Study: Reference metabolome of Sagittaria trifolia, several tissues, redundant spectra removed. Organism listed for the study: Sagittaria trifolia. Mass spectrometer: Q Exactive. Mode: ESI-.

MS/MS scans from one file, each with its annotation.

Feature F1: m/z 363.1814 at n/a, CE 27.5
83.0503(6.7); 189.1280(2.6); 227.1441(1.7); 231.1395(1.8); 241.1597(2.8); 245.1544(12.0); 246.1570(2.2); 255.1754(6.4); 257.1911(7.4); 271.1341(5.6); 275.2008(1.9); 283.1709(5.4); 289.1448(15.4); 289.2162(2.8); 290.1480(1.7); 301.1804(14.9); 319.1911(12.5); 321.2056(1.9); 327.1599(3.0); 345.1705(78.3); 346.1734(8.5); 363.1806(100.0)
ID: Ion formula C20H27O6-; adduct and structure open. Confidence 1.00.
Annotated peaks: 83.0503 C5H7O-; 245.1544 C16H21O2-; 255.1754 C18H23O-; 257.1911 C18H25O-; 271.1341 C17H19O3- (loss of C3H8O3); 283.1709 C19H23O2- (loss of CH4O4); 289.1448 C17H21O4- (loss of C3H6O2); 301.1804 C19H25O3- (loss of CH2O3); 319.1911 C19H27O4- (loss of CO2); 345.1705 C20H25O5- (loss of H2O); 363.1806 C20H27O6- precursor

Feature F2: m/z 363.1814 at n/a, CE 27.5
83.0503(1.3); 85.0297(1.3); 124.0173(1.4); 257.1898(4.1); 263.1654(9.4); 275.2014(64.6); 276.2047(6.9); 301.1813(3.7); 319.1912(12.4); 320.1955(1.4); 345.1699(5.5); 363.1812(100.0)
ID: Ion C20H27O6-, likely [M-H]- of C20H28O6; structure open. Class: Prenol lipids. Confidence 0.99.
Annotated peaks: 263.1654 C16H23O3-; 275.2014 C18H27O2- (loss of C2O4); 301.1813 C19H25O3- (loss of CH2O3); 319.1912 C19H27O4- (loss of CO2); 363.1812 C20H27O6- precursor

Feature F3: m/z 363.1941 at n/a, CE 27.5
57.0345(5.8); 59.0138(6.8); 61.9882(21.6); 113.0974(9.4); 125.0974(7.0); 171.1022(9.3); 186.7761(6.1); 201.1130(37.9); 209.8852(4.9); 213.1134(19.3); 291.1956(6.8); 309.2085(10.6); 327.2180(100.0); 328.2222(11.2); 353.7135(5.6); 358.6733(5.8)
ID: Ion formula C18H32ClO5-; adduct and structure open. Confidence 0.99.
Annotated peaks: 57.0345 C3H5O-; 59.0138 C2H3O2-; 113.0974 C7H13O-; 125.0974 C8H13O-; 171.1022 C9H15O3-; 201.1130 C10H17O4-; 213.1134 C11H17O4-; 309.2085 C18H29O4- (loss of H3ClO); 327.2180 C18H31O5- (loss of HCl)
